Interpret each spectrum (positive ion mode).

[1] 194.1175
56.9656 3
58.0659 18 C3H8N+
67.0547 4 C5H7+
79.0546 2 C6H7+
81.0704 5 C6H9+
93.0702 4 C7H9+
95.0493 2
95.0858 5 C7H11+ (C4H5NO2 lost)
107.0498 3 C7H7O+ (C4H9NO lost)
107.0862 4 C8H11+ (C3H5NO2 lost)
111.9682 2
119.0859 3 C9H11+ (C2H5NO2 lost)
122.0415 2
133.1010 6 C10H13+ (CH3NO2 lost)
135.0440 58 C8H7O2+ (C3H9N lost)
135.1169 3 C10H15+ (CHNO2 lost)
147.1165 13
148.1198 4
149.0956 2
167.0700 3
171.0332 3
175.1482 4
180.7980 2
194.1174 100 C11H16NO2+ precursor
Annotation: The ion is C11H16NO2+. Estimated probability 1.00. tR 6.5 min.
Candidates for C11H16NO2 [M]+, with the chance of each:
(4-carboxyphenyl)methyl-trimethylazanium, C[N+](C)(C)Cc1ccc(C(=O)O)cc1 (30%)
something else (70%)

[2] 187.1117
51.8999 2
67.0549 3 C5H7+
117.0700 21 C9H9+ (C4H6O lost)
119.0317 2
126.9340 3
131.0853 5 C10H11+ (C3H4O lost)
145.0645 15 C10H9O+ (C3H6 lost)
145.1010 6 C11H13+ (C2H2O lost)
153.1474 2
159.1167 11 C12H15+ (CO lost)
169.1009 2 C13H13+ (H2O lost)
172.0879 3 C12H12O+•
174.0567 3
187.1117 100 C13H15O+ precursor
Annotation: The ion is C13H15O+. Estimated probability 1.00. tR 7.0 min.

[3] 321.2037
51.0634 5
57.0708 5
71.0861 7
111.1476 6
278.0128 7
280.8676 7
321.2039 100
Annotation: Unknown. tR 7.0 min.

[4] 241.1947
51.0381 4
69.0705 5 C5H9+
117.0699 12 C9H9+
129.0700 11 C10H9+
131.0856 11 C10H11+
143.0851 12 C11H11+ (C7H14 lost)
157.1011 12 C12H13+ (C6H12 lost)
171.1170 25 C13H15+ (C5H10 lost)
173.1327 14 C13H17+ (C5H8 lost)
185.1322 26 C14H17+ (C4H8 lost)
196.8076 6
199.1478 19 C15H19+ (C3H6 lost)
241.1951 100 C18H25+ precursor
Annotation: The ion is C18H25+. Estimated probability 0.99. tR 6.6 min.

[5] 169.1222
55.0186 2
55.0550 12 C4H7+
57.0342 3 C3H5O+
57.0706 13 C4H9+
67.0549 10 C5H7+
68.9978 13 C3HO2+
69.0705 4 C5H9+
71.0134 60 C3H3O2+ (C7H14 lost)
71.0498 5 C4H7O+ (C6H10O lost)
79.0547 3 C6H7+ (C4H10O2 lost)
81.0341 3 C5H5O+ (C5H12O lost)
81.0704 19 C6H9+ (C4H8O2 lost)
83.0495 3 C5H7O+ (C5H10O lost)
83.0861 5 C6H11+ (C4H6O2 lost)
85.0287 2
95.0495 3 C6H7O+ (C4H10O lost)
95.0859 5 C7H11+ (C3H6O2 lost)
97.1016 2 C7H13+ (C3H4O2 lost)
99.0444 17 C5H7O2+ (C5H10 lost)
105.0701 2
107.0857 3 C8H11+ (C2H6O2 lost)
109.0649 4 C7H9O+ (C3H8O lost)
109.1014 4 C8H13+ (C2H4O2 lost)
113.0599 29 C6H9O2+ (C4H8 lost)
123.0805 3 C8H11O+ (C2H6O lost)
127.0753 8 C7H11O2+ (C3H6 lost)
133.1006 2
169.1222 100 C10H17O2+ precursor
Annotation: The ion is C10H17O2+. Estimated probability 1.00. tR 6.8 min.

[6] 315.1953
93.0703 4
95.0859 4
107.0859 5 C8H11+
109.1013 4 C8H13+
121.1011 6
133.1011 5 C10H13+
145.0644 3 C10H9O+
145.1011 3
147.0803 17 C10H11O+
149.0959 3 C10H13O+
161.0959 6
163.1117 4 C11H15O+
171.0805 7 C12H11O+
173.0959 3 C12H13O+
187.1117 85 C13H15O+
188.1150 5
195.1165 3
199.1120 8 C14H15O+
209.1325 5 C16H17+
213.1272 6 C15H17O+
227.1429 12 C16H19O+ (C4H8O2 lost)
241.1951 4
251.1787 9
255.2106 7
269.1897 36 C19H25O+ (CH2O2 lost)
270.1927 3
297.1848 7
315.1952 100 C20H27O3+ precursor
Annotation: Formula C20H26O3, ion [M+H]+. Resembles 1,4a-dimethyl-9-oxo-7-propan-2-yl-3,4,10,10a-tetrahydro-2H-phenanthrene-1-carboxylic acid (CC(C)c1ccc2c(c1)C(=O)CC1C(C)(C(=O)O)CCCC21C) but not peak for peak; possibly an isomer. Compound class: Lipids and lipid-like molecules > Prenol lipids. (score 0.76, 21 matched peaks). tR 7.0 min.

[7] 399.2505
55.0551 23 C4H7+
57.0707 67 C4H9+ (piece *CCCC)
59.0498 7 C3H7O+
67.0551 3
83.0861 37 C6H11+
95.0861 4
97.1016 4
98.9845 16 H4O4P+
101.0964 51 C6H13O+ (piece *CCOCCCC)
109.1014 10 C8H13+
125.0001 4
125.0962 5 C8H13O+
143.0102 15 C2H8O5P+
178.1756 3
189.1118 4
199.0729 100 C6H16O5P+
202.2154 3
225.7987 3
299.1612 42
394.8628 3
Annotation: Best structure, with high confidence: Tri(butoxyethyl)phosphate, CCCCOCCOP(=O)(OCCOCCCC)OCCOCCCC (C18H39O7P, [M+H]+). Class: Organic phosphoric acids and derivatives. Estimated probability 0.96. tR 6.6 min.
Candidates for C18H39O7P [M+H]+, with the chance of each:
Tri(butoxyethyl)phosphate, CCCCOCCOP(=O)(OCCOCCCC)OCCOCCCC (96%)
something else (4%)

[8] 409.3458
69.0706 12 C5H9+
81.0704 16 C6H9+
93.0704 10 C7H9+
95.0859 47 C7H11+
105.0701 14 C8H9+
107.0859 31 C8H11+
109.1015 28 C8H13+
119.0857 8 C9H11+
121.1012 31 C9H13+
123.1169 7 C9H15+
133.1012 19 C10H13+
135.1169 18 C10H15+
145.1016 7 C11H13+
147.1167 12 C11H15+
149.1321 38 C11H17+
159.1168 8 C12H15+
161.1323 11 C12H17+
163.1116 10 C11H15O+
163.1481 28 C12H19+
175.1478 13 C13H19+
177.1634 46 C13H21+
187.1481 21 C14H19+
189.1637 22 C14H21+
191.1796 12 C14H23+
201.1631 6
203.1793 100 C15H23+
205.1587 64 C14H21O+
409.3443 43 C29H45O+ precursor
Annotation: The ion is C29H45O+. Class: Prenol lipids. Estimated probability 0.99. tR 6.5 min.
Candidates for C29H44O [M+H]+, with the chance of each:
24-Norursa-3,12-dien-11-one, CC1=CCCC2(C)C1CCC1(C)C2C(=O)C=C2C3C(C)C(C)CCC3(C)CCC21C (10%)
CC1(C)CCC2=C(C1)C1=CCC3C4(C)CCC(=O)C(C)(C)C4CCC3(C)C1(C)CC2 (in silico) (3%)
something else (87%)

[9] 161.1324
55.0547 2 C4H7+
66.9000 2
67.0548 5 C5H7+ (C7H10 lost)
69.0706 3 C5H9+ (C7H8 lost)
79.0548 12 C6H7+ (C6H10 lost)
81.0705 7 C6H9+ (C6H8 lost)
91.0548 23 C7H7+ (C5H10 lost)
93.0702 8 C7H9+ (C5H8 lost)
95.0860 5 C7H11+ (C5H6 lost)
105.0701 52 C8H9+ (C4H8 lost)
111.9690 3
117.0696 3 C9H9+ (C3H8 lost)
119.0858 31 C9H11+ (C3H6 lost)
121.0648 5
133.0648 5
133.1012 42 C10H13+ (C2H4 lost)
137.9674 2
143.0853 3
146.0725 13
161.1323 100 C12H17+ precursor
Annotation: The ion is C12H17+. Estimated probability 0.99. tR 6.5 min.

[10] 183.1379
55.0550 11 C4H7+
57.0707 15 C4H9+
67.0549 9 C5H7+
68.9978 9 C3HO2+
69.0706 8 C5H9+
71.0134 56 C3H3O2+
71.0497 4 C4H7O+
71.0862 4 C5H11+
79.0549 3 C6H7+
81.0340 5 C5H5O+
81.0704 14 C6H9+
83.0496 3 C5H7O+
83.0859 2
93.0703 3 C7H9+ (C4H10O2 lost)
95.0496 3 C6H7O+ (C5H12O lost)
95.0859 12 C7H11+ (C4H8O2 lost)
97.0651 3 C6H9O+ (C5H10O lost)
97.1016 5 C7H13+ (C4H6O2 lost)
99.0445 13 C5H7O2+ (C6H12 lost)
105.0700 2
109.0652 3 C7H9O+ (C4H10O lost)
113.0599 28 C6H9O2+ (C5H10 lost)
118.9674 2
127.0755 10 C7H11O2+ (C4H8 lost)
183.1379 100 C11H19O2+ precursor
Annotation: The ion is C11H19O2+. Estimated probability 1.00. tR 6.8 min.

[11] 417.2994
53.0731 5
55.0552 7 C4H7+
57.0709 6 C4H9+
57.9371 4
69.0705 6 C5H9+
97.1018 6 C7H13+
107.9988 5
119.0854 7 C9H11+
123.0807 6 C8H11O+
129.0703 6 C10H9+
131.0856 7 C10H11+
143.0854 7 C11H11+
145.1013 20 C11H13+
263.7315 5
275.1045 5
319.6749 6
371.2951 13 C25H39O2+ (CH2O2 lost)
399.2893 89 C26H39O3+ (H2O lost)
400.2932 13
417.3005 100 C26H41O4+ precursor
Annotation: Tentative composition C26H41O4+. Estimated probability 0.77. tR 6.6 min.

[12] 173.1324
90.9037 5
100.0248 5
117.0700 3
131.0855 92 C10H11+ (C3H6 lost)
132.0891 7
145.1010 7 C11H13+ (C2H4 lost)
149.9404 13
150.0143 6
158.1083 3
173.1324 100 C13H17+ precursor
Annotation: The ion is C13H17+. Estimated probability 0.91. tR 6.9 min.

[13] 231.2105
55.0551 8 C4H7+
57.0707 6 C4H9+
67.0549 12 C5H7+
69.0705 8 C5H9+
79.0548 14 C6H7+
81.0704 16 C6H9+
83.0861 8 C6H11+
91.0548 17 C7H7+
93.0702 29 C7H9+
95.0860 13 C7H11+
105.0703 14 C8H9+
107.0858 11 C8H11+
109.1015 9 C8H13+
119.0857 22 C9H11+
121.1014 13 C9H13+
133.1014 27 C10H13+ (C7H14 lost)
135.1169 16 C10H15+ (C7H12 lost)
143.0856 5
147.1167 21 C11H15+ (C6H12 lost)
149.1321 15 C11H17+ (C6H10 lost)
157.1012 5
161.0960 5
161.1325 29 C12H17+ (C5H10 lost)
165.8458 5
171.1162 7
175.1486 13 C13H19+ (C4H8 lost)
227.1126 5
231.2103 100 C17H27+ precursor
Annotation: The ion is C17H27+. Estimated probability 1.00. tR 6.6 min.

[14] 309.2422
55.0549 5 C4H7+
57.0706 16 C4H9+
67.0548 14 C5H7+
69.0704 8 C5H9+
71.0863 29 C5H11+
79.0548 11 C6H7+
81.0705 21 C6H9+
83.0860 6 C6H11+
93.0701 10 C7H9+
95.0859 9 C7H11+
97.1012 6 C7H13+
104.0098 5
109.1014 7 C8H13+
119.0856 8 C9H11+
121.1020 6 C9H13+
123.0803 6 C8H11O+
139.1118 5 C9H15O+
141.1271 16 C9H17O+
153.0911 34 C9H13O2+
163.1097 5
169.1222 16 C10H17O2+
183.1379 100 C11H19O2+
184.1417 6
277.2163 5 C18H29O2+ (CH4O lost)
291.1949 7
309.2435 6 C19H33O3+ precursor
Annotation: The ion is C19H33O3+. Estimated probability 1.00. tR 6.6 min.

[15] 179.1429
55.0550 15 C4H7+
56.9655 7
67.0549 59 C5H7+
69.0706 12 C5H9+
79.0548 39 C6H7+
81.0342 9 C5H5O+ (C7H14 lost)
81.0705 67 C6H9+ (C6H10O lost)
83.0497 19 C5H7O+ (C7H12 lost)
83.0861 15 C6H11+ (C6H8O lost)
91.0547 29 C7H7+ (C5H12O lost)
93.0703 29 C7H9+ (C5H10O lost)
95.0496 6 C6H7O+ (C6H12 lost)
95.0860 59 C7H11+ (C5H8O lost)
97.0652 27 C6H9O+ (C6H10 lost)
105.0702 23 C8H9+ (C4H10O lost)
107.0859 9 C8H11+ (C4H8O lost)
109.0651 7 C7H9O+ (C5H10 lost)
109.1015 12 C8H13+ (C4H6O lost)
111.0809 7 C7H11O+ (C5H8 lost)
113.0962 11 C7H13O+ (C5H6 lost)
119.0490 6
119.0857 31 C9H11+ (C3H8O lost)
121.1014 6 C9H13+ (C3H6O lost)
133.1012 29 C10H13+ (C2H6O lost)
135.1168 8 C10H15+ (C2H4O lost)
155.9749 5
161.1323 29 C12H17+ (H2O lost)
179.1429 100 C12H19O+ precursor
Annotation: The ion is C12H19O+. Estimated probability 0.99. tR 6.5 min.

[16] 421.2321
55.0548 3 C4H7+
60.9171 3
67.0547 3 C5H7+
146.9817 40 C2H5NaO4P+
147.1169 4 C11H15+
179.9570 3
203.0451 6 C6H13NaO4P+
221.0548 14 C6H15NaO5P+
239.1044 4 C9H20O5P+
313.2996 3
321.1432 33
419.1078 5
421.2327 100 C18H39NaO7P+ precursor
Annotation: Likely formula C18H39O7P ([M+Na]+, ion C18H39NaO7P+). Class: Organic phosphoric acids and derivatives. Estimated probability 0.98. tR 6.6 min.
Candidates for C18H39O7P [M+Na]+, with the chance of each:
Tri(butoxyethyl)phosphate, CCCCOCCOP(=O)(OCCOCCCC)OCCOCCCC (17%)
something else (83%)

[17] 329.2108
171.0800 5 C12H11O+
187.1116 100 C13H15O+
188.1151 6
199.1118 6 C14H15O+
213.1270 8 C15H17O+
227.1427 7 C16H19O+
269.1895 11
329.2099 17 C21H29O3+ precursor
Annotation: Likely formula C21H28O3 ([M+H]+, ion C21H29O3+). Class: Prenol lipids. Estimated probability 0.99. tR 7.0 min.
Candidates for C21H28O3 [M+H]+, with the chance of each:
methyl 7-oxodehydroabietate, COC(=O)C1(C)CCCC2(C)c3ccc(C(C)C)cc3C(=O)CC12 (49%)
COC(=O)C1(C)CCCC2(C)c3cc(O)c(C(C)C)cc3C=CC12 (14%)
C=C(C)c1cc(O)cc2c1CCC1C(C)(C(=O)OC)CCCC21C (6%)
something else (31%)

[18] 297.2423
55.0550 23 C4H7+
57.0707 23 C4H9+
67.0549 78 C5H7+
69.0706 43 C5H9+
71.0861 27 C5H11+
79.0548 25 C6H7+
81.0704 100 C6H9+
83.0861 32 C6H11+
93.0703 32 C7H9+
95.0859 96 C7H11+
97.1016 49 C7H13+
99.0807 28 C6H11O+
107.0857 49 C8H11+
109.1014 78 C8H13+
121.1013 31 C9H13+
123.1169 31 C9H15+
125.0962 32 C8H13O+
135.1168 49 C10H15+
137.1326 18 C10H17+
145.1012 37 C11H13+
147.1169 19 C11H15+
153.1272 20 C10H17O+
169.1221 45 C10H17O2+
243.2107 26 C18H27+ (3 H2O lost)
251.1794 27
261.2213 32 C18H29O+ (2 H2O lost)
279.2314 85
297.2384 16
Annotation: The ion is C18H33O3+. Estimated probability 1.00. tR 6.8 min.

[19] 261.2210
57.0706 8 C4H9+
67.0548 14 C5H7+
69.0705 8 C5H9+
71.0861 5 C5H11+
79.0549 15 C6H7+
81.0706 18 C6H9+
93.0702 21 C7H9+
95.0859 23 C7H11+
105.0700 10 C8H9+
107.0860 19 C8H11+
109.1014 10 C8H13+
119.0856 13 C9H11+
121.1013 24 C9H13+
131.0851 13 C10H11+
133.1010 6 C10H13+
135.1168 20 C10H15+
145.1009 9 C11H13+
147.1169 14 C11H15+
149.0964 6 C10H13O+
149.1327 14 C11H17+
159.1166 11 C12H15+
161.1320 5 C12H17+
163.1480 9 C12H19+ (C6H10O lost)
173.1324 11 C13H17+ (C5H12O lost)
175.1480 6 C13H19+ (C5H10O lost)
187.1480 8 C14H19+ (C4H10O lost)
243.2105 42 C18H27+ (H2O lost)
261.2209 100 C18H29O+ precursor
Annotation: The ion is C18H29O+. Class: Fatty Acyls. Estimated probability 1.00. tR 6.8 min.

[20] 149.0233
56.9654 1
65.0392 5 C5H5+ (C3O3 lost)
67.9355 1
69.0705 1
79.0547 2
81.0704 3
91.0546 1
93.0339 3 C6H5O+ (C2O2 lost)
93.0703 9
105.0702 1
107.0857 7
111.0440 2
121.0285 23 C7H5O2+ (CO lost)
121.0648 3
121.1012 5
126.9717 1
130.0290 1
140.9515 1
149.0233 100 C8H5O3+ precursor
Annotation: The ion is C8H5O3+. Estimated probability 1.00. tR 6.7 min.

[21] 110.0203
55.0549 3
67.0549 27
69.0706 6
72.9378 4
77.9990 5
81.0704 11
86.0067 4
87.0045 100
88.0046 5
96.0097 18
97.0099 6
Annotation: No confident match or formula. tR 6.6 min.

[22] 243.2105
57.0707 3 C4H9+
67.0550 4 C5H7+
81.0705 4 C6H9+
91.0546 10 C7H7+
93.0702 5 C7H9+
95.0860 8 C7H11+
105.0339 6
105.0698 5 C8H9+
107.0857 6 C8H11+
109.1016 4 C8H13+
117.0702 6 C9H9+
119.0855 6 C9H11+
121.1016 7 C9H13+
123.1168 3 C9H15+
131.0854 16 C10H11+
133.1010 6 C10H13+
135.1163 5 C10H15+
145.1007 15 C11H13+ (C7H14 lost)
147.1165 5 C11H15+ (C7H12 lost)
149.1325 5 C11H17+ (C7H10 lost)
159.1163 17 C12H15+ (C6H12 lost)
161.1319 8 C12H17+ (C6H10 lost)
173.1322 13 C13H17+ (C5H10 lost)
187.1476 12 C14H19+ (C4H8 lost)
197.1322 5
201.1633 8 C15H21+ (C3H6 lost)
215.1793 3 C16H23+ (C2H4 lost)
243.2105 100 C18H27+ precursor
Annotation: The ion is C18H27+. Estimated probability 1.00. tR 7.1 min.
Candidates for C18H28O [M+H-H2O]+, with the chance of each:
CCC=CCC=CCC=CC=CC(O)CC=CCC (in silico) (4%)
CCC=CCC=CC=CC(O)CC=CCC=CCC (in silico) (3%)
CCC=CCC=CCC=CCC=CC=CC(O)CC (in silico) (3%)
something else (90%)

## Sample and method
MS platform: Q Exactive
Method: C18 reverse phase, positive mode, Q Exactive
Run type: blank
Study: ONR Primary - Stool and Plasma
Keywords: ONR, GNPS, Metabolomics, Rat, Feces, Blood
